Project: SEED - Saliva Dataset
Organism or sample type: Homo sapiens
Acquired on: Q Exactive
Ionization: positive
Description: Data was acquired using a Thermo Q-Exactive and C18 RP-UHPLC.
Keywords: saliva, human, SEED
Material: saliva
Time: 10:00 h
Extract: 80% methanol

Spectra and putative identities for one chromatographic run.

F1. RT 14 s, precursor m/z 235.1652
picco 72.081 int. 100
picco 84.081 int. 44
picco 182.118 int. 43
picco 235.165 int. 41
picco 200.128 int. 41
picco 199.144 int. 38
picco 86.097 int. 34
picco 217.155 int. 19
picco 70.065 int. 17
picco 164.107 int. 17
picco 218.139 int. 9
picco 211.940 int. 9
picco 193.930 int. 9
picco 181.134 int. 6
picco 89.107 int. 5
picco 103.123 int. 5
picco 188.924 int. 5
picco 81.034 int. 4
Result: Likely formula C10H22N2O4 ([M+H]+, ion C10H23N2O4+).
Peaks: 70.065 = C4H8N+; 72.081 = C4H10N+; 81.034 = C5H5O+; 84.081 = C5H10N+; 86.097 = C5H12N+; 89.107 = C4H13N2+; 103.123 = C5H15N2+; 164.107 = C10H14NO+ loss of H9NO3; 181.134 = C10H17N2O+ loss of 3 H2O; 182.118 = C10H16NO2+ loss of 2 H2O + NH3; 199.144 = C10H19N2O2+ loss of 2 H2O; 200.128 = C10H18NO3+ loss of H2O + NH3; 217.155 = C10H21N2O3+ loss of H2O; 218.139 = C10H20NO4+ loss of NH3; 235.165 = precursor
Candidates for C10H22N2O4 [M+H]+, with the chance of each: CC(O)C(O)C(O)C(=O)CNCCCCN (in silico) (0.06); CC1OC(O)C(NCCCCN)C(O)C1O (in silico) (0.06); CC1OC(NCCCCN)C(O)C(O)C1O (in silico) (0.03); other (0.85)

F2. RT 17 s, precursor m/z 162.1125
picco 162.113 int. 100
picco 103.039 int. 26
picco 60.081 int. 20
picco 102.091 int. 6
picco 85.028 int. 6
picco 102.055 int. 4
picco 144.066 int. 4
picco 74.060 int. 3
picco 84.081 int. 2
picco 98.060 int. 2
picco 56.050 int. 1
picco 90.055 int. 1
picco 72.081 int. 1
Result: Composition C7H16NO3+; not identified further.
Peaks: 56.050 = C3H6N+; 60.081 = C3H10N+; 72.081 = C4H10N+ loss of C3H6O3; 74.060 = C3H8NO+ loss of C4H8O2; 84.081 = C5H10N+ loss of C2H6O3; 85.028 = C4H5O2+ loss of C3H11NO; 90.055 = C3H8NO2+ loss of C4H8O; 98.060 = C5H8NO+ loss of C2H8O2; 102.055 = C4H8NO2+ loss of C3H8O; 102.091 = C5H12NO+ loss of C2H4O2; 103.039 = C4H7O3+ loss of C3H9N; 162.113 = precursor

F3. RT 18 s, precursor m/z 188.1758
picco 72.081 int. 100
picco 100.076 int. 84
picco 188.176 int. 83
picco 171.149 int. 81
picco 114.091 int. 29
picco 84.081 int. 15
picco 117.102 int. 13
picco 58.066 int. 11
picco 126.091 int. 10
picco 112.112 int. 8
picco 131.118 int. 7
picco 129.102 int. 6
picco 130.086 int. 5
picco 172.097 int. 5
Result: N8-Acetylspermidine, CC(=O)NCCCCNCCCN; C9H21N3O, [M+H]+. No standard was run.
Peaks: 58.066 = C3H8N+; 72.081 = C4H10N+; 84.081 = C5H10N+; 100.076 = C5H10NO+ loss of C4H12N2; 112.112 = C7H14N+ loss of C2H8N2O; 114.091 = C6H12NO+ loss of C3H10N2; 117.102 = C5H13N2O+ loss of C4H9N; 129.102 = C6H13N2O+ loss of C3H9N; 131.118 = C6H15N2O+ loss of C3H7N; 171.149 = C9H19N2O+ loss of NH3; 188.176 = precursor
Candidates for C9H21N3O [M+H]+, with the chance of each: N8-Acetylspermidine, CC(=O)NCCCCNCCCN (0.93); other (0.07)

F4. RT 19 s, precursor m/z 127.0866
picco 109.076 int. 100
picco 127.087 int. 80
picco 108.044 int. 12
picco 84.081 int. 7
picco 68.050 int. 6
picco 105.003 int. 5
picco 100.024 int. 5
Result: Likely formula C6H10N2O ([M+H]+, ion C6H11N2O+).
Peaks: 68.050 = C4H6N+ loss of C2H5NO; 84.081 = C5H10N+ loss of HNCO; 109.076 = C6H9N2+ loss of H2O; 127.087 = precursor

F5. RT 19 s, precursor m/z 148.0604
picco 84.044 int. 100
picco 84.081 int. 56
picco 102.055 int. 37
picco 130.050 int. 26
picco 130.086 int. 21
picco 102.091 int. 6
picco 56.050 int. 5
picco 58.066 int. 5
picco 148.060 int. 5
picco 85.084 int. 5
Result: [M+H]+ of C5H9NO4. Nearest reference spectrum glutamic acid, NC(CCC(=O)O)C(=O)O; the fit is partial, so an isomer is as likely.
Peaks: 56.050 = C3H6N+ loss of C2H4O4; 84.044 = C4H6NO+ loss of CH2O2 + H2O; 102.055 = C4H8NO2+ loss of CH2O2; 130.050 = C5H8NO3+ loss of H2O; 148.060 = precursor

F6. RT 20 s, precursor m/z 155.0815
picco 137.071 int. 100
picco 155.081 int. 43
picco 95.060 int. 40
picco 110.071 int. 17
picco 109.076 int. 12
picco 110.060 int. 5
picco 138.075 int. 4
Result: Composition C7H11N2O2+; not identified further.
Peaks: 95.060 = C5H7N2+ loss of C2H4O2; 109.076 = C6H9N2+ loss of CH2O2; 110.060 = C6H8NO+ loss of CH3NO; 137.071 = C7H9N2O+ loss of H2O; 155.081 = precursor

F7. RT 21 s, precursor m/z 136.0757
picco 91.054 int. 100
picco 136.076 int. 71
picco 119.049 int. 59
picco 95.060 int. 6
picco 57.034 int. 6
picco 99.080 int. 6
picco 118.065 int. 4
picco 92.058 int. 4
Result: Composition C8H10NO+; not identified further. May be an in-source fragment.
Peaks: 57.034 = C3H5O+ loss of C5H5N; 91.054 = C7H7+ loss of CH3NO; 118.065 = C8H8N+ loss of H2O; 119.049 = C8H7O+ loss of NH3; 136.076 = precursor

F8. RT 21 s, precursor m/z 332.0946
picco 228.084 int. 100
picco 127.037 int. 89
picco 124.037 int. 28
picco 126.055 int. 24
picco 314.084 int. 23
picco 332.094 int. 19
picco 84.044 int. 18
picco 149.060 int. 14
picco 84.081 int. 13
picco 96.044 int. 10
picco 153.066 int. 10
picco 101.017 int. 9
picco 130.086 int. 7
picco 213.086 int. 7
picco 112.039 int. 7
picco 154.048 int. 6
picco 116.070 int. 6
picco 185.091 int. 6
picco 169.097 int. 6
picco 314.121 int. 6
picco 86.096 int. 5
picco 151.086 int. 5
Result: Likely formula C11H19NO9 ([M+Na]+, ion C11H19NNaO9+).
Peaks: 84.044 = C4H6NO+; 84.081 = C5H10N+; 86.096 = C5H12N+; 96.044 = C5H6NO+; 112.039 = C5H6NO2+; 116.070 = C5H10NO2+; 124.037 = C4H7NNaO2+; 126.055 = C6H8NO2+; 127.037 = C4H8NaO3+; 130.086 = C6H12NO2+; 149.060 = C9H9O2+; 154.048 = C5H9NNaO3+; 228.084 = C8H15NNaO5+; 314.084 = C11H17NNaO8+ loss of H2O; 332.094 = precursor
Candidates for C11H19NO9 [M+Na]+, with the chance of each: N-acetylneuraminate, CC(=O)NC1C(O)CC(O)(C(=O)O)OC1C(O)C(O)CO (0.30); Aceneuramic acid, CC(=O)NC(C(O)CC(=O)C(=O)O)C(O)C(O)C(O)CO (0.18); 9-O-acetylneuraminic acid, CC(=O)OCC(O)C(O)C1OC(O)(C(=O)O)CC(O)C1N (0.09); CC(=O)NC1CC(O)(C(=O)O)OC(C(O)C(O)CO)C1O (0.05); other (0.38)

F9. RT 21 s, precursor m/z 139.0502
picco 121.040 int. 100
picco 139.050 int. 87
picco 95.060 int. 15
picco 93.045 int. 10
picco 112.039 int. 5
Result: Putatively Urocanic acid (C6H6N2O2, [M+H]+): O=C(O)C=Cc1c[nH]cn1.
Peaks: 93.045 = C5H5N2+ loss of CH2O2; 95.060 = C5H7N2+ loss of CO2; 121.040 = C6H5N2O+ loss of H2O; 139.050 = precursor

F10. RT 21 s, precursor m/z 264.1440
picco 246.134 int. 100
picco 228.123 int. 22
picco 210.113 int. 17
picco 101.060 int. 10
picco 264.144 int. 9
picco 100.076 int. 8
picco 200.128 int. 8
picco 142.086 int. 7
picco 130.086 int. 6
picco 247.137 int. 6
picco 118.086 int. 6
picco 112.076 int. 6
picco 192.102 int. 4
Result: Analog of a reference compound (CC(CO)NC(C=O)C(O)C(O)C(O)CO); mass difference +26.0157, +C2H2. Likely C11H21NO6, observed as [M+H]+. Reads as C2H2 more (two carbons and a double bond). The formula is firmer than the structure.
Peaks: 100.076 = C5H10NO+; 112.076 = C6H10NO+; 118.086 = C5H12NO2+; 130.086 = C6H12NO2+; 142.086 = C7H12NO2+; 192.102 = C11H14NO2+ loss of H8O4; 200.128 = C10H18NO3+ loss of CH2O2 + H2O; 210.113 = C11H16NO3+ loss of 3 H2O; 228.123 = C11H18NO4+ loss of 2 H2O; 246.134 = C11H20NO5+ loss of H2O; 264.144 = precursor

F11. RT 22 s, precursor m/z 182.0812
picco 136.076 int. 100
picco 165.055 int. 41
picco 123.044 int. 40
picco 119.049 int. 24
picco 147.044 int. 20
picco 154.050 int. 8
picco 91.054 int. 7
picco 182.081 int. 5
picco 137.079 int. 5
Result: Neutral formula C9H11NO3 ([M+H]+); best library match Tyrosine, SMILES c1(O)ccc(CC(N)C(=O)O)cc1. Regioisomers cannot be ruled out by MS2.
Peaks: 91.054 = C7H7+ loss of C2H5NO3; 119.049 = C8H7O+ loss of CH5NO2; 123.044 = C7H7O2+ loss of C2H5NO; 136.076 = C8H10NO+ loss of CH2O2; 147.044 = C9H7O2+ loss of H2O + NH3; 165.055 = C9H9O3+ loss of NH3; 182.081 = precursor

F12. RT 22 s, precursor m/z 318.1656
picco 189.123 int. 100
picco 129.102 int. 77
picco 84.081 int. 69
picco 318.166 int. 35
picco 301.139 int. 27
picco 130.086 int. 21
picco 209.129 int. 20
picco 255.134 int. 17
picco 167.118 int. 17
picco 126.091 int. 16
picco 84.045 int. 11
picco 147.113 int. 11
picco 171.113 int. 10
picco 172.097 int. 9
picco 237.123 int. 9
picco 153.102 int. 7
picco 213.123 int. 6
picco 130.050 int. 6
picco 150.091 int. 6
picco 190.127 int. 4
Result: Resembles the [M+H]+ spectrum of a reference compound (NC(CCCCNC(=O)CCC(N)C(=O)O)C(=O)O, m/z 276.1554); the precursor differs by +C2H2O. That gives C13H23N3O6 ([M+H]+). The link is tentative.
Peaks: 84.045 = C4H6NO+; 84.081 = C5H10N+; 126.091 = C7H12NO+; 129.102 = C6H13N2O+; 130.050 = C5H8NO3+; 130.086 = C6H12NO2+; 147.113 = C6H15N2O2+; 167.118 = C9H15N2O+; 171.113 = C8H15N2O2+; 172.097 = C8H14NO3+; 189.123 = C8H17N2O3+; 209.129 = C11H17N2O2+; 213.123 = C10H17N2O3+; 237.123 = C12H17N2O3+ loss of CH7NO3; 255.134 = C12H19N2O4+ loss of CH5NO2; 301.139 = C13H21N2O6+ loss of NH3; 318.166 = precursor

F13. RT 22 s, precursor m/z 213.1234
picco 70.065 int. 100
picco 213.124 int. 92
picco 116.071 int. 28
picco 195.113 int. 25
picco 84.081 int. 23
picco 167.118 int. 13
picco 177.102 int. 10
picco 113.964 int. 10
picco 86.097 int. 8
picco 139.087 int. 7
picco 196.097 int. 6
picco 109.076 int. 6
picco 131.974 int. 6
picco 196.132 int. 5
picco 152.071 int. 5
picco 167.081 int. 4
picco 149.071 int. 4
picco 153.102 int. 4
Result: Likely formula C10H16N2O3 ([M+H]+, ion C10H17N2O3+). Likely class: Carboxylic acids and derivatives.
Peaks: 70.065 = C4H8N+; 84.081 = C5H10N+; 86.097 = C5H12N+; 109.076 = C6H9N2+; 116.071 = C5H10NO2+ loss of C5H7NO; 139.087 = C7H11N2O+ loss of C3H6O2; 149.071 = C8H9N2O+ loss of C2H8O2; 152.071 = C8H10NO2+ loss of C2H7NO; 153.102 = C8H13N2O+ loss of C2H4O2; 167.081 = C8H11N2O2+ loss of C2H6O; 167.118 = C9H15N2O+ loss of CH2O2; 177.102 = C10H13N2O+ loss of 2 H2O; 195.113 = C10H15N2O2+ loss of H2O; 196.097 = C10H14NO3+ loss of NH3; 213.124 = precursor
Candidates for C10H16N2O3 [M+H]+, with the chance of each: Pro-Pro, O=C(O)C1CCCN1C(=O)C1CCCN1 (0.44); other (0.56)

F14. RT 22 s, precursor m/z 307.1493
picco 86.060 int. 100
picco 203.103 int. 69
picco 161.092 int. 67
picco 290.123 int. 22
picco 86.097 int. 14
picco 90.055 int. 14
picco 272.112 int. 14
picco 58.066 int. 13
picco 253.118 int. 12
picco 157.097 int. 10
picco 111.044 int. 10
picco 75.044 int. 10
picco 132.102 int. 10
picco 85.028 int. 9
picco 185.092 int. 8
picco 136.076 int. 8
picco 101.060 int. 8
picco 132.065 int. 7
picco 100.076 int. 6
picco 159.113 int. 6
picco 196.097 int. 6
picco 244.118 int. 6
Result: Best ion formula, uncertain: C12H23N2O7+.
Peaks: 58.066 = C3H8N+; 75.044 = C3H7O2+; 85.028 = C4H5O2+; 86.060 = C4H8NO+; 86.097 = C5H12N+; 90.055 = C3H8NO2+; 100.076 = C5H10NO+; 101.060 = C5H9O2+; 111.044 = C6H7O2+; 132.065 = C5H10NO3+; 132.102 = C6H14NO2+; 136.076 = C8H10NO+; 157.097 = C7H13N2O2+; 159.113 = C7H15N2O2+; 161.092 = C6H13N2O3+; 185.092 = C8H13N2O3+; 196.097 = C10H14NO3+; 203.103 = C8H15N2O4+; 244.118 = C11H18NO5+ loss of CH5NO2; 253.118 = C12H17N2O4+ loss of 3 H2O; 272.112 = C12H18NO6+ loss of H2O + NH3; 290.123 = C12H20NO7+ loss of NH3

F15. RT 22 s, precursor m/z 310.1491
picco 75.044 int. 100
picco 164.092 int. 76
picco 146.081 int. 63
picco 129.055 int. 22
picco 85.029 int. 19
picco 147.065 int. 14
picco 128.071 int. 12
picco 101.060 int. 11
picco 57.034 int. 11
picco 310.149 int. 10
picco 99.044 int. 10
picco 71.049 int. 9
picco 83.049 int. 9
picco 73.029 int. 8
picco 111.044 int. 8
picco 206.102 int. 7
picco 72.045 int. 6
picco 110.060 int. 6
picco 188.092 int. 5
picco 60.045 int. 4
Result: Best ion formula, uncertain: C12H24NO8+.
Peaks: 57.034 = C3H5O+; 60.045 = C2H6NO+; 71.049 = C4H7O+; 72.045 = C3H6NO+; 73.029 = C3H5O2+; 75.044 = C3H7O2+; 83.049 = C5H7O+; 85.029 = C4H5O2+; 99.044 = C5H7O2+; 101.060 = C5H9O2+; 110.060 = C6H8NO+; 111.044 = C6H7O2+; 128.071 = C6H10NO2+; 129.055 = C6H9O3+; 146.081 = C6H12NO3+; 147.065 = C6H11O4+; 164.092 = C6H14NO4+; 188.092 = C8H14NO4+; 206.102 = C8H16NO5+; 310.149 = precursor

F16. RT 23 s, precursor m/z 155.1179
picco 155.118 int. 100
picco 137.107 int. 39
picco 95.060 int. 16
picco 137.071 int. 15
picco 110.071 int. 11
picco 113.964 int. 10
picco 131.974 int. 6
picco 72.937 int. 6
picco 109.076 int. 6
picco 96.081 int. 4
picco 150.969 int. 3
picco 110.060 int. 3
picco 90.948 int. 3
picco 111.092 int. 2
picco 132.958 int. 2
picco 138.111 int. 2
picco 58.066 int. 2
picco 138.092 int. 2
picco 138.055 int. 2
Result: Composition C8H15N2O+; not identified further.
Peaks: 58.066 = C3H8N+ loss of C5H7NO; 95.060 = C5H7N2+ loss of C3H8O; 96.081 = C6H10N+ loss of C2H5NO; 109.076 = C6H9N2+ loss of C2H6O; 110.060 = C6H8NO+ loss of C2H7N; 111.092 = C6H11N2+ loss of C2H4O; 137.107 = C8H13N2+ loss of H2O; 138.092 = C8H12NO+ loss of NH3; 155.118 = precursor

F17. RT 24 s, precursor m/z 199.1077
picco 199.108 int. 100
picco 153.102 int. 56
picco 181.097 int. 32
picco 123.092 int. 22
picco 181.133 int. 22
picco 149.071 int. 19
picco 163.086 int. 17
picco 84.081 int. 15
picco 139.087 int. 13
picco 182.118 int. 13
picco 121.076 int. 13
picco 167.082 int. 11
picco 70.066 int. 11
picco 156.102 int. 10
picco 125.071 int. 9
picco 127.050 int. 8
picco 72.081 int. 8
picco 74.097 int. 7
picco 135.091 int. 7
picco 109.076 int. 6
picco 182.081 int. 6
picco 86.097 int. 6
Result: Composition C9H15N2O3+; not identified further.
Peaks: 70.066 = C4H8N+; 72.081 = C4H10N+; 74.097 = C4H12N+; 84.081 = C5H10N+; 86.097 = C5H12N+; 109.076 = C6H9N2+ loss of C3H6O3; 121.076 = C7H9N2+ loss of C2H6O3; 123.092 = C7H11N2+ loss of C2H4O3; 125.071 = C6H9N2O+ loss of C3H6O2; 127.050 = C5H7N2O2+ loss of C4H8O; 135.091 = C8H11N2+ loss of CH2O2 + H2O; 139.087 = C7H11N2O+ loss of C2H4O2; 149.071 = C8H9N2O+ loss of CH6O2; 153.102 = C8H13N2O+ loss of CH2O2; 156.102 = C8H14NO2+ loss of HNCO; 163.086 = C9H11N2O+ loss of 2 H2O; 167.082 = C8H11N2O2+ loss of CH4O; 181.097 = C9H13N2O2+ loss of H2O; 182.081 = C9H12NO3+ loss of NH3; 199.108 = precursor

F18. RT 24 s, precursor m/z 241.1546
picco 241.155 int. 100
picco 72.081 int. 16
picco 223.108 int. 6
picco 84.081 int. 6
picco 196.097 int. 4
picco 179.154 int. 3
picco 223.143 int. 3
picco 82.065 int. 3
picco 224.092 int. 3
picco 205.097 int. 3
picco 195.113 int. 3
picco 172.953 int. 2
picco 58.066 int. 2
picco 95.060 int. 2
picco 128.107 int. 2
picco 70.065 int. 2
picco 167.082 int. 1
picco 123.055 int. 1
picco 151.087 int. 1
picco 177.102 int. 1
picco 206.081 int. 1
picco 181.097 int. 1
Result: Composition C12H21N2O3+; not identified further.
Peaks: 58.066 = C3H8N+; 70.065 = C4H8N+; 72.081 = C4H10N+; 82.065 = C5H8N+; 84.081 = C5H10N+; 95.060 = C5H7N2+; 123.055 = C6H7N2O+; 128.107 = C7H14NO+; 151.087 = C8H11N2O+ loss of C4H10O2; 167.082 = C8H11N2O2+ loss of C4H10O; 177.102 = C10H13N2O+ loss of C2H8O2; 179.154 = C11H19N2+ loss of CH2O3; 181.097 = C9H13N2O2+ loss of C3H8O; 195.113 = C10H15N2O2+ loss of C2H6O; 196.097 = C10H14NO3+ loss of C2H7N; 223.143 = C12H19N2O2+ loss of H2O; 241.155 = precursor

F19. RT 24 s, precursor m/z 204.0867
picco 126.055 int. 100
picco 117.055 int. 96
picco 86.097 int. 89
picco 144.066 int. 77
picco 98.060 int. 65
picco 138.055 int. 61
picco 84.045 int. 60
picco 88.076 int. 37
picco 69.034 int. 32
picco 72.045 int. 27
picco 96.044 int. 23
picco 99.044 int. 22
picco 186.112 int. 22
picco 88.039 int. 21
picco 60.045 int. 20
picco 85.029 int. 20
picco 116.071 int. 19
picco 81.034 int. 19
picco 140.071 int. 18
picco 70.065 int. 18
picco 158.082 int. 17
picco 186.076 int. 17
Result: Composition C8H14NO5+; not identified further.
Peaks: 60.045 = C2H6NO+; 69.034 = C4H5O+; 70.065 = C4H8N+; 72.045 = C3H6NO+; 81.034 = C5H5O+; 84.045 = C4H6NO+; 85.029 = C4H5O2+; 86.097 = C5H12N+; 88.039 = C3H6NO2+; 88.076 = C4H10NO+; 96.044 = C5H6NO+; 98.060 = C5H8NO+; 99.044 = C5H7O2+; 116.071 = C5H10NO2+ loss of C3H4O3; 117.055 = C5H9O3+ loss of C3H5NO2; 126.055 = C6H8NO2+ loss of C2H6O3; 138.055 = C7H8NO2+ loss of CH6O3; 140.071 = C7H10NO2+ loss of CH2O2 + H2O; 144.066 = C6H10NO3+ loss of C2H4O2; 158.082 = C7H12NO3+ loss of CH2O2; 186.076 = C8H12NO4+ loss of H2O

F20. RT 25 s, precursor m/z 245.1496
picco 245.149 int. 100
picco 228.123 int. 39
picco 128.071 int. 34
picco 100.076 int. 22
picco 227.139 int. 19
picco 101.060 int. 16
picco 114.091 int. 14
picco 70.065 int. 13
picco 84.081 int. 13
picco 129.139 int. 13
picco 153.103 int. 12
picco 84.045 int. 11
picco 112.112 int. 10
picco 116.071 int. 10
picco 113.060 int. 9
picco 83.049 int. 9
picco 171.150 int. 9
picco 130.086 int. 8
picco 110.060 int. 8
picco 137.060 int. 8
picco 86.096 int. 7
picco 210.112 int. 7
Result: Likely formula C11H20N2O4 ([M+H]+, ion C11H21N2O4+).
Peaks: 70.065 = C4H8N+; 83.049 = C5H7O+; 84.045 = C4H6NO+; 84.081 = C5H10N+; 86.096 = C5H12N+; 100.076 = C5H10NO+; 101.060 = C5H9O2+; 110.060 = C6H8NO+; 112.112 = C7H14N+; 113.060 = C6H9O2+; 114.091 = C6H12NO+; 116.071 = C5H10NO2+; 128.071 = C6H10NO2+; 129.139 = C7H17N2+; 130.086 = C6H12NO2+; 137.060 = C8H9O2+; 153.103 = C8H13N2O+ loss of C3H8O3; 171.150 = C9H19N2O+ loss of C2H2O3; 210.112 = C11H16NO3+ loss of H2O + NH3; 227.139 = C11H19N2O3+ loss of H2O; 228.123 = C11H18NO4+ loss of NH3; 245.149 = precursor
